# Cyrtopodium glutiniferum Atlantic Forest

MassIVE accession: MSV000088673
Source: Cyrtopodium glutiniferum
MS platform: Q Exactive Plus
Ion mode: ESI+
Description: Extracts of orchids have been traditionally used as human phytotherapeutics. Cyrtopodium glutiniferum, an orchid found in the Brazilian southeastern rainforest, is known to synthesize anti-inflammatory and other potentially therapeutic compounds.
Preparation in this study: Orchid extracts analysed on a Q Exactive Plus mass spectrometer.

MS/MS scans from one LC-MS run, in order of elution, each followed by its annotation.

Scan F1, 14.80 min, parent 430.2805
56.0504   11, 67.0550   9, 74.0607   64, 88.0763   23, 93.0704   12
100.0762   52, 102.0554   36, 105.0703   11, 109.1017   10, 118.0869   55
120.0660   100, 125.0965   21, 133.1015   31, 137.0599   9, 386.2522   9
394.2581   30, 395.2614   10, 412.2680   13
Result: Ion C22H40NO7+, likely [M+H]+ of C22H39NO7; structure open. (p = 0.92).
Peak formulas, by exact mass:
  56.0504: C3H6N+
  67.0550: C5H7+
  74.0607: C3H8NO+
  88.0763: C4H10NO+
  93.0704: C7H9+
  100.0762: C5H10NO+
  102.0554: C4H8NO2+
  105.0703: C8H9+
  109.1017: C8H13+
  118.0869: C5H12NO2+
  120.0660: C4H10NO3+
  125.0965: C8H13O+
  133.1015: C10H13+
  137.0599: C8H9O2+

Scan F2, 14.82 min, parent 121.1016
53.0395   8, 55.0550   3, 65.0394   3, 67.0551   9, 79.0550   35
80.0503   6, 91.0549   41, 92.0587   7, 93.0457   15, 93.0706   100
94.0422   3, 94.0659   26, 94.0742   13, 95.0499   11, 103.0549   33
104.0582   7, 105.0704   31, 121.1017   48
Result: The ion is C9H13+. (p = 0.96).
Peak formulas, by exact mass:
  53.0395: C4H5+ loss of C5H8
  67.0551: C5H7+ loss of C4H6
  79.0550: C6H7+ loss of C3H6
  91.0549: C7H7+ loss of C2H6
  93.0706: C7H9+ loss of C2H4
  105.0704: C8H9+ loss of CH4
  121.1017: precursor

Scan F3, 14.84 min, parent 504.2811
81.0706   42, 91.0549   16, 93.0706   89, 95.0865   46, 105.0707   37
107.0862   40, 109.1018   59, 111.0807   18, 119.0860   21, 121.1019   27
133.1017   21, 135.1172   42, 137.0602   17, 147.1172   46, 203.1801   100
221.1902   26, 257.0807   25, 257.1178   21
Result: Ion C24H42NO10+, likely [M+NH4]+ of C24H38O10; structure open. Likely class: Prenol lipids. (p = 0.95).
Peak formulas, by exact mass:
  81.0706: C6H9+
  91.0549: C7H7+
  93.0706: C7H9+
  95.0865: C7H11+
  105.0707: C8H9+
  107.0862: C8H11+
  109.1018: C8H13+
  111.0807: C7H11O+
  119.0860: C9H11+
  121.1019: C9H13+
  133.1017: C10H13+
  135.1172: C10H15+
  137.0602: C8H9O2+
  147.1172: C11H15+
  203.1801: C15H23+
  221.1902: C15H25O+
  257.1178: C16H17O3+

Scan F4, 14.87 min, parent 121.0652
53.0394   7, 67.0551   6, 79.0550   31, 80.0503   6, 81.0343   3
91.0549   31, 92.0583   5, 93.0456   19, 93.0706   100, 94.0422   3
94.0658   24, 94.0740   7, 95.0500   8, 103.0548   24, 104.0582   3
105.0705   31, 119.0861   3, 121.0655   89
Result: The ion is C8H9O+. (p = 1.00).
Peak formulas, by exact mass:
  53.0394: C4H5+ loss of C4H4O
  67.0551: C5H7+ loss of C3H2O
  79.0550: C6H7+ loss of C2H2O
  91.0549: C7H7+ loss of CH2O
  93.0706: C7H9+ loss of CO
  95.0500: C6H7O+ loss of C2H2
  103.0548: C8H7+ loss of H2O
  121.0655: precursor

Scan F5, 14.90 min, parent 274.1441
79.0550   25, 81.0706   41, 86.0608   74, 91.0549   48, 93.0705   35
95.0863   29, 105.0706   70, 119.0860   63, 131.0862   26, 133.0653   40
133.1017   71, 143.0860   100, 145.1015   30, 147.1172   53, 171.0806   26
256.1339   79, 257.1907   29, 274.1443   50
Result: The ion is C16H20NO3+. (p = 0.99).
Peak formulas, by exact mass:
  79.0550: C6H7+
  81.0706: C6H9+
  86.0608: C4H8NO+
  91.0549: C7H7+
  93.0705: C7H9+
  95.0863: C7H11+
  105.0706: C8H9+
  119.0860: C9H11+
  131.0862: C10H11+
  133.0653: C9H9O+
  133.1017: C10H13+
  143.0860: C11H11+
  145.1015: C11H13+
  147.1172: C11H15+
  171.0806: C12H11O+
  256.1339: C16H18NO2+ loss of H2O
  274.1443: precursor

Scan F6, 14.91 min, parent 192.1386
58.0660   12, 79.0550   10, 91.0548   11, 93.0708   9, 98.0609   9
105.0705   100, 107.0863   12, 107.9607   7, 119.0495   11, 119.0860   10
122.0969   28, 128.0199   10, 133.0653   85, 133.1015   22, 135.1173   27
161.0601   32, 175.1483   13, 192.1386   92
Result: The ion is C12H18NO+. (p = 0.99).
Peak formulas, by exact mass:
  58.0660: C3H8N+
  79.0550: C6H7+
  91.0548: C7H7+
  93.0708: C7H9+ loss of C5H9NO
  98.0609: C5H8NO+ loss of C7H10
  105.0705: C8H9+ loss of C4H9NO
  107.0863: C8H11+ loss of C4H7NO
  119.0495: C8H7O+ loss of C4H11N
  119.0860: C9H11+ loss of C3H7NO
  122.0969: C8H12N+ loss of C4H6O
  133.0653: C9H9O+ loss of C3H9N
  133.1015: C10H13+ loss of C2H5NO
  135.1173: C10H15+ loss of C2H3NO
  192.1386: precursor

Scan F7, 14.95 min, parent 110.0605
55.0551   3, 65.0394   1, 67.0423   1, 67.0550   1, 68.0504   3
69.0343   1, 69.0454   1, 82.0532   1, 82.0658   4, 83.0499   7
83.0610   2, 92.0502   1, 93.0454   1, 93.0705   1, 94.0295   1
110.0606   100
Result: The ion is C6H8NO+. (p = 0.95).
Peak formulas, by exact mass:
  55.0551: C4H7+ loss of C2HNO
  65.0394: C5H5+ loss of CH3NO
  67.0550: C5H7+ loss of HNCO
  68.0504: C4H6N+ loss of C2H2O
  69.0343: C4H5O+ loss of C2H3N
  82.0658: C5H8N+ loss of CO
  83.0499: C5H7O+ loss of HCN
  92.0502: C6H6N+ loss of H2O
  94.0295: C5H4NO+ loss of CH4
  110.0606: precursor

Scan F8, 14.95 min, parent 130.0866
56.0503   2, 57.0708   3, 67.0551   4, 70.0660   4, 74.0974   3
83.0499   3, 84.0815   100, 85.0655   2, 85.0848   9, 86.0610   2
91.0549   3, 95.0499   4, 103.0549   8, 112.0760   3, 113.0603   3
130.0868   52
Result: Ion C6H12NO2+, likely [M+H]+ of C6H11NO2; structure open. (p = 0.91).
Peak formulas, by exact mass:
  67.0551: C5H7+ loss of CH5NO2
  84.0815: C5H10N+ loss of CH2O2
  95.0499: C6H7O+ loss of H2O + NH3
  130.0868: precursor

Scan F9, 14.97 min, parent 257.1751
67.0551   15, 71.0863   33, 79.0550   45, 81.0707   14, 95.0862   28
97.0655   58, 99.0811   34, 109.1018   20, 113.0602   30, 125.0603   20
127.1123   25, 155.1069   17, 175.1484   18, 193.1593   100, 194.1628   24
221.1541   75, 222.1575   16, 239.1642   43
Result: Ion C14H25O4+, likely [M+H]+ of C14H24O4; structure open. (p = 0.92).
Peak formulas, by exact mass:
  67.0551: C5H7+
  71.0863: C5H11+
  79.0550: C6H7+
  81.0707: C6H9+
  95.0862: C7H11+
  97.0655: C6H9O+
  99.0811: C6H11O+
  109.1018: C8H13+
  113.0602: C6H9O2+
  125.0603: C7H9O2+
  127.1123: C8H15O+
  155.1069: C9H15O2+
  175.1484: C13H19+ loss of CH6O4
  193.1593: C13H21O+ loss of CH2O2 + H2O
  221.1541: C14H21O2+ loss of 2 H2O

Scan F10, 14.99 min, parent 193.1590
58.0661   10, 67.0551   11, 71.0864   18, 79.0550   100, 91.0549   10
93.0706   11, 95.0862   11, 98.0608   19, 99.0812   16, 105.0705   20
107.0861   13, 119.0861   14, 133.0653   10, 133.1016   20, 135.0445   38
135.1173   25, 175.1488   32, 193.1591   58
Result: The ion is C13H21O+. (p = 1.00).
Peak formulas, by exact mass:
  67.0551: C5H7+
  71.0864: C5H11+
  79.0550: C6H7+
  91.0549: C7H7+
  93.0706: C7H9+
  95.0862: C7H11+ loss of C6H10O
  99.0812: C6H11O+ loss of C7H10
  105.0705: C8H9+ loss of C5H12O
  107.0861: C8H11+ loss of C5H10O
  119.0861: C9H11+ loss of C4H10O
  133.1016: C10H13+ loss of C3H8O
  135.1173: C10H15+ loss of C3H6O
  175.1488: C13H19+ loss of H2O
  193.1591: precursor

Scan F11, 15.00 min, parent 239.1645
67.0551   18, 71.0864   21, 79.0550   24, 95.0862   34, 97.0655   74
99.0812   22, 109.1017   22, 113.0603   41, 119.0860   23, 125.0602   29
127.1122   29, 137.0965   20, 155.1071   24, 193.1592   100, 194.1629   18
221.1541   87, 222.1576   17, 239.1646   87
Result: The ion is C14H23O3+. (p = 1.00).
Peak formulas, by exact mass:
  67.0551: C5H7+
  71.0864: C5H11+
  79.0550: C6H7+
  95.0862: C7H11+
  97.0655: C6H9O+
  99.0812: C6H11O+
  109.1017: C8H13+
  113.0603: C6H9O2+
  119.0860: C9H11+
  125.0602: C7H9O2+
  127.1122: C8H15O+
  137.0965: C9H13O+
  155.1071: C9H15O2+ loss of C5H8O
  193.1592: C13H21O+ loss of CH2O2
  221.1541: C14H21O2+ loss of H2O
  239.1646: precursor

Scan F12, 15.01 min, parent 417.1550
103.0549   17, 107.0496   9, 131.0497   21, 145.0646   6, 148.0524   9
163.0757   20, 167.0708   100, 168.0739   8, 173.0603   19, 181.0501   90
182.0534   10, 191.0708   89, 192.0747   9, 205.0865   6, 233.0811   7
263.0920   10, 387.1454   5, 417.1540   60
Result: The ion is C22H25O8+. Likely class: Furanoid lignans. (p = 1.00).
Peak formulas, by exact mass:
  103.0549: C8H7+
  107.0496: C7H7O+
  131.0497: C9H7O+
  145.0646: C10H9O+
  163.0757: C10H11O2+
  167.0708: C9H11O3+
  173.0603: C11H9O2+
  181.0501: C9H9O4+
  191.0708: C11H11O3+
  205.0865: C12H13O3+
  233.0811: C13H13O4+
  263.0920: C14H15O5+
  387.1454: C21H23O7+ loss of CH2O
  417.1540: precursor

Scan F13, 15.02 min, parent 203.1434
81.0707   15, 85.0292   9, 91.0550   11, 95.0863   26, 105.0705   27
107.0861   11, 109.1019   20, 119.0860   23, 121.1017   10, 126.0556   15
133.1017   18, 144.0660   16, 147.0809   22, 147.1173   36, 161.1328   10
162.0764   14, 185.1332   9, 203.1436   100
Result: The ion is C14H19O+. (p = 0.99).
Peak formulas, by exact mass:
  81.0707: C6H9+
  91.0550: C7H7+
  95.0863: C7H11+
  105.0705: C8H9+ loss of C6H10O
  107.0861: C8H11+ loss of C6H8O
  109.1019: C8H13+ loss of C6H6O
  119.0860: C9H11+ loss of C5H8O
  121.1017: C9H13+ loss of C5H6O
  133.1017: C10H13+ loss of C4H6O
  147.0809: C10H11O+ loss of C4H8
  147.1173: C11H15+ loss of C3H4O
  161.1328: C12H17+ loss of C2H2O
  185.1332: C14H17+ loss of H2O
  203.1436: precursor

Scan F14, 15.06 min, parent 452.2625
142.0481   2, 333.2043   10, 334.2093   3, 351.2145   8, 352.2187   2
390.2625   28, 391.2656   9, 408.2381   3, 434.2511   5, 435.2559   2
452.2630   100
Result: Ion C22H39NNaO7+, likely [M+Na]+ of C22H39NO7; structure open. (p = 0.99).
Peak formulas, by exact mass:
  142.0481: C4H9NNaO3+
  333.2043: C18H30NaO4+
  390.2625: C21H37NNaO4+ loss of CH2O3
  408.2381: C20H35NNaO6+ loss of C2H4O
  452.2630: precursor

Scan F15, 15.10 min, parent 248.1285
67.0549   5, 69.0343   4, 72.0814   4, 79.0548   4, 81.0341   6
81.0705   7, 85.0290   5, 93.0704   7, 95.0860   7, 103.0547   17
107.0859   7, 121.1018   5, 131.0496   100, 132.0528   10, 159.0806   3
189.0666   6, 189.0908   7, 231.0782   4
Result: The ion is C14H18NO3+. (p = 0.99).
Peak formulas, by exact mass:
  67.0549: C5H7+
  69.0343: C4H5O+
  72.0814: C4H10N+
  79.0548: C6H7+
  81.0341: C5H5O+
  81.0705: C6H9+
  85.0290: C4H5O2+
  93.0704: C7H9+
  95.0860: C7H11+
  103.0547: C8H7+
  107.0859: C8H11+
  121.1018: C9H13+
  131.0496: C9H7O+

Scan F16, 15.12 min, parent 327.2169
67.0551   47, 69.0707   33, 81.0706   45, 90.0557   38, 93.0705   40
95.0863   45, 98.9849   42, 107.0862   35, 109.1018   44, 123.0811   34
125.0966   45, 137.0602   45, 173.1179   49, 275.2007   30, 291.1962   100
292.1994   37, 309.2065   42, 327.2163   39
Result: The ion is C18H31O5+. (p = 1.00).
Peak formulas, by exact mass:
  67.0551: C5H7+
  69.0707: C5H9+
  81.0706: C6H9+
  93.0705: C7H9+
  95.0863: C7H11+
  107.0862: C8H11+
  109.1018: C8H13+
  123.0811: C8H11O+
  125.0966: C8H13O+
  137.0602: C8H9O2+
  173.1179: C9H17O3+
  291.1962: C18H27O3+ loss of 2 H2O
  327.2163: precursor

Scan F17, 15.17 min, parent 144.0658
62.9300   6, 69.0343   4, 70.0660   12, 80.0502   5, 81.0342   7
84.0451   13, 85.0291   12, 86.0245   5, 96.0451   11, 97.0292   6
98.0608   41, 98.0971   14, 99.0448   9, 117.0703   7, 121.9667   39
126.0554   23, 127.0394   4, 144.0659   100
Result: The ion is C6H10NO3+. (p = 1.00).
Peak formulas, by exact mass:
  69.0343: C4H5O+ loss of C2H5NO2
  70.0660: C4H8N+ loss of C2H2O3
  80.0502: C5H6N+ loss of CH2O2 + H2O
  81.0342: C5H5O+ loss of CH5NO2
  84.0451: C4H6NO+ loss of C2H4O2
  85.0291: C4H5O2+ loss of C2H5NO
  86.0245: C3H4NO2+ loss of C3H6O
  96.0451: C5H6NO+ loss of CH4O2
  97.0292: C5H5O2+ loss of CH5NO
  98.0608: C5H8NO+ loss of CH2O2
  99.0448: C5H7O2+ loss of CH3NO
  126.0554: C6H8NO2+ loss of H2O
  127.0394: C6H7O3+ loss of NH3
  144.0659: precursor

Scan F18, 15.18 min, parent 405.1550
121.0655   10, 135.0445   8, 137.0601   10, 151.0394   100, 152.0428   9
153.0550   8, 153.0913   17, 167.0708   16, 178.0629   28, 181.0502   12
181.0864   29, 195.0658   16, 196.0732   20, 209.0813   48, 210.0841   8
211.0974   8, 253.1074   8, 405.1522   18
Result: The ion is C21H25O8+. (p = 0.99).
Peak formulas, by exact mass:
  121.0655: C8H9O+
  135.0445: C8H7O2+
  137.0601: C8H9O2+
  151.0394: C8H7O3+
  153.0550: C8H9O3+
  153.0913: C9H13O2+
  167.0708: C9H11O3+
  178.0629: C10H10O3+•
  181.0502: C9H9O4+
  181.0864: C10H13O3+
  195.0658: C10H11O4+
  196.0732: C10H12O4+•
  209.0813: C11H13O4+
  211.0974: C11H15O4+
  253.1074: C13H17O5+
  405.1522: precursor

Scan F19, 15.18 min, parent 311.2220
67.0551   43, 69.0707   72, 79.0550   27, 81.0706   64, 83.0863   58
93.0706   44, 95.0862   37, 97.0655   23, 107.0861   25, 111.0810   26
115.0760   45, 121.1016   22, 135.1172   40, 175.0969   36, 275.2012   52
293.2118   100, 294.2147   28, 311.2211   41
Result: The ion is C18H31O4+. (p = 1.00).
Peak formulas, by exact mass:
  67.0551: C5H7+
  69.0707: C5H9+
  79.0550: C6H7+
  81.0706: C6H9+
  83.0863: C6H11+
  93.0706: C7H9+
  95.0862: C7H11+
  97.0655: C6H9O+
  107.0861: C8H11+
  111.0810: C7H11O+
  115.0760: C6H11O2+
  121.1016: C9H13+
  135.1172: C10H15+
  175.0969: C8H15O4+
  275.2012: C18H27O2+ loss of 2 H2O
  293.2118: C18H29O3+ loss of H2O
  311.2211: precursor

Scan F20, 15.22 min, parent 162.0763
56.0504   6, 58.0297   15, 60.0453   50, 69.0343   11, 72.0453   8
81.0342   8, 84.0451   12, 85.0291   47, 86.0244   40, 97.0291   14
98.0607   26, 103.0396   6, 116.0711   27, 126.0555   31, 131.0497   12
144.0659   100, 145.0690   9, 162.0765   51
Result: The ion is C6H12NO4+. (p = 1.00).
Peak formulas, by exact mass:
  56.0504: C3H6N+
  58.0297: C2H4NO+
  60.0453: C2H6NO+
  69.0343: C4H5O+ loss of C2H7NO3
  72.0453: C3H6NO+ loss of C3H6O3
  81.0342: C5H5O+ loss of CH7NO3
  84.0451: C4H6NO+ loss of C2H6O3
  85.0291: C4H5O2+ loss of C2H7NO2
  86.0244: C3H4NO2+ loss of C3H8O2
  97.0291: C5H5O2+ loss of CH7NO2
  98.0607: C5H8NO+ loss of CH2O2 + H2O
  103.0396: C4H7O3+ loss of C2H5NO
  116.0711: C5H10NO2+ loss of CH2O2
  126.0555: C6H8NO2+ loss of 2 H2O
  144.0659: C6H10NO3+ loss of H2O
  162.0765: precursor
Chance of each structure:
  2-amino-3,4,5,6-tetrahydroxyhexanal, NC(C=O)C(O)C(O)C(O)CO as [M+H-H2O]+ 0.11
  Glucosamine, NC1C(O)OC(CO)C(O)C1O as [M+H-H2O]+ 0.05
  3-amino-2,3-dideoxy-scyllo-inosose, NC1CC(=O)C(O)C(O)C1O as [M+H]+ 0.03
  not listed 0.81

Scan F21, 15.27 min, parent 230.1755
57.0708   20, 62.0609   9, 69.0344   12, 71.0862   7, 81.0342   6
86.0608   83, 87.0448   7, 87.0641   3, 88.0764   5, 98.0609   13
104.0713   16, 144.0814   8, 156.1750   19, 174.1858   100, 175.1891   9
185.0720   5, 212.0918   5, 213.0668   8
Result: Ion C12H24NO3+, likely [M+H]+ of C12H23NO3; structure open. (p = 0.96).
Peak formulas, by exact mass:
  57.0708: C4H9+
  62.0609: C2H8NO+
  69.0344: C4H5O+
  71.0862: C5H11+
  81.0342: C5H5O+
  86.0608: C4H8NO+
  87.0448: C4H7O2+
  88.0764: C4H10NO+
  98.0609: C5H8NO+
  104.0713: C4H10NO2+
  156.1750: C10H22N+ loss of C2H2O3
  174.1858: C10H24NO+ loss of C2O2

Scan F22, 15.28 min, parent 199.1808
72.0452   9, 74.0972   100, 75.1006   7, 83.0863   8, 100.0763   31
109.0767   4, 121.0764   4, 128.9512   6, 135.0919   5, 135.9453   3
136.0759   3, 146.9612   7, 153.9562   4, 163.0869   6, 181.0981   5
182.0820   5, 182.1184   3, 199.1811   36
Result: Ion C11H23N2O+, likely [M+H]+ of C11H22N2O; structure open. Likely class: Organic carbonic acids and derivatives. (p = 0.97).
Peak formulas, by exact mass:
  72.0452: C3H6NO+
  74.0972: C4H12N+
  83.0863: C6H11+
  100.0763: C5H10NO+ loss of C6H13N
  199.1811: precursor
Chance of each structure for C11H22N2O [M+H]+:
  3-cyclohexyl-1,1-diethylurea, CCN(CC)C(=O)NC1CCCCC1 0.17
  3-(cyclopentylmethyl)-1,1-diethylurea, CCN(CC)C(=O)NCC1CCCC1 0.05
  not listed 0.78

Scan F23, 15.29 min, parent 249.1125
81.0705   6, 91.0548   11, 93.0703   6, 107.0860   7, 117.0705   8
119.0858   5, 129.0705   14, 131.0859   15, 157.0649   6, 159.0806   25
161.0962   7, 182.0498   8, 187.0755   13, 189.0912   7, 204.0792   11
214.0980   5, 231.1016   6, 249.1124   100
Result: The ion is C14H17O4+. (p = 1.00).
Peak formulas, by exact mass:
  81.0705: C6H9+
  91.0548: C7H7+
  93.0703: C7H9+
  107.0860: C8H11+
  117.0705: C9H9+
  119.0858: C9H11+
  129.0705: C10H9+
  131.0859: C10H11+
  157.0649: C11H9O+ loss of C3H8O3
  159.0806: C11H11O+ loss of C3H6O3
  161.0962: C11H13O+ loss of C3H4O3
  187.0755: C12H11O2+ loss of C2H6O2
  189.0912: C12H13O2+ loss of C2H4O2
  204.0792: C12H12O3+•
  249.1124: precursor

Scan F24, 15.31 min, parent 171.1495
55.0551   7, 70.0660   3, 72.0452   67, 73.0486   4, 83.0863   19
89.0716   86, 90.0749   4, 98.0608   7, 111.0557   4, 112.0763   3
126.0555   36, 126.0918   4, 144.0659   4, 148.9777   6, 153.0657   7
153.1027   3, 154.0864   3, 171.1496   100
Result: Ion C9H19N2O+, likely [M+H]+ of C9H18N2O; structure open. (p = 0.95).
Peak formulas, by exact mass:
  55.0551: C4H7+
  72.0452: C3H6NO+ loss of C6H13N
  83.0863: C6H11+ loss of C3H8N2O
  89.0716: C3H9N2O+ loss of C6H10
  98.0608: C5H8NO+ loss of C4H11N
  126.0918: C7H12NO+ loss of C2H7N
  171.1496: precursor
Chance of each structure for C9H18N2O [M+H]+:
  3-Cyclohexyl-1,1-dimethylurea, CN(C)C(=O)NC1CCCCC1 0.20
  not listed 0.80

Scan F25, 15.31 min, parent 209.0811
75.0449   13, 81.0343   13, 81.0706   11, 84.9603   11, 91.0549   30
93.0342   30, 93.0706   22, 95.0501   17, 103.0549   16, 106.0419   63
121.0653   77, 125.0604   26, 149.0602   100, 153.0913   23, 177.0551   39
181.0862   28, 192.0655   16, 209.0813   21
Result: The ion is C11H13O4+. (p = 1.00).
Peak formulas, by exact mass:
  75.0449: C3H7O2+
  81.0343: C5H5O+
  81.0706: C6H9+
  91.0549: C7H7+
  93.0342: C6H5O+
  93.0706: C7H9+
  95.0501: C6H7O+
  103.0549: C8H7+
  106.0419: C7H6O+•
  121.0653: C8H9O+ loss of C3H4O3
  125.0604: C7H9O2+ loss of C4H4O2
  149.0602: C9H9O2+ loss of C2H4O2
  153.0913: C9H13O2+ loss of C2O2
  177.0551: C10H9O3+ loss of CH4O
  181.0862: C10H13O3+ loss of CO
  209.0813: precursor

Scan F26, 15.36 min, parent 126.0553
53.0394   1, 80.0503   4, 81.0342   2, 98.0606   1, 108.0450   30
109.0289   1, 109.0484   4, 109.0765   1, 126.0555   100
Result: The ion is C6H8NO2+. (p = 1.00).
Peak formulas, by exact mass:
  80.0503: C5H6N+ loss of CH2O2
  81.0342: C5H5O+ loss of CH3NO
  108.0450: C6H6NO+ loss of H2O
  109.0289: C6H5O2+ loss of NH3
  126.0555: precursor

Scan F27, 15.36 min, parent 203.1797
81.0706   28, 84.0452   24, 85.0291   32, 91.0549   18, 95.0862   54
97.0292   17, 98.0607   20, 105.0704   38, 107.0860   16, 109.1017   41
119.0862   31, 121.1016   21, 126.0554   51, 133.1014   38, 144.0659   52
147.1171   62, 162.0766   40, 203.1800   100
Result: The ion is C15H23+. (p = 1.00).
Peak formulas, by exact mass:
  81.0706: C6H9+
  91.0549: C7H7+
  95.0862: C7H11+
  105.0704: C8H9+ loss of C7H14
  107.0860: C8H11+ loss of C7H12
  109.1017: C8H13+ loss of C7H10
  119.0862: C9H11+ loss of C6H12
  121.1016: C9H13+ loss of C6H10
  133.1014: C10H13+ loss of C5H10
  147.1171: C11H15+ loss of C4H8
  203.1800: precursor

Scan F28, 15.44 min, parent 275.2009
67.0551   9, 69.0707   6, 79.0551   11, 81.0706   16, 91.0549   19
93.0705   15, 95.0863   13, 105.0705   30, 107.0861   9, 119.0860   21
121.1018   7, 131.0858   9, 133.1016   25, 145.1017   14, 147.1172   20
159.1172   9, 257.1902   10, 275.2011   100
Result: The ion is C18H27O2+. Likely class: Fatty Acyls. (p = 1.00).
Peak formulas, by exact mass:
  67.0551: C5H7+
  69.0707: C5H9+
  79.0551: C6H7+
  81.0706: C6H9+
  91.0549: C7H7+
  93.0705: C7H9+
  95.0863: C7H11+
  105.0705: C8H9+
  107.0861: C8H11+
  119.0860: C9H11+
  121.1018: C9H13+
  131.0858: C10H11+
  133.1016: C10H13+
  145.1017: C11H13+
  147.1172: C11H15+
  159.1172: C12H15+
  275.2011: precursor

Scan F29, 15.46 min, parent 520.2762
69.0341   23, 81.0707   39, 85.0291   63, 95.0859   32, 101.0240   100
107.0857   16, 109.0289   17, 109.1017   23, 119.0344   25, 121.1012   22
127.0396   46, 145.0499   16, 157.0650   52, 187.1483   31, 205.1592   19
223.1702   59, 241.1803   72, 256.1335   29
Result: The ion is C24H42NO11+. (p = 1.00).
Peak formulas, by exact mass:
  69.0341: C4H5O+
  81.0707: C6H9+
  85.0291: C4H5O2+
  95.0859: C7H11+
  101.0240: C4H5O3+
  107.0857: C8H11+
  109.0289: C6H5O2+
  109.1017: C8H13+
  119.0344: C4H7O4+
  121.1012: C9H13+
  127.0396: C6H7O3+
  145.0499: C6H9O4+
  157.0650: C11H9O+
  187.1483: C14H19+
  205.1592: C14H21O+
  223.1702: C14H23O2+
  241.1803: C14H25O3+
  256.1335: C16H18NO2+
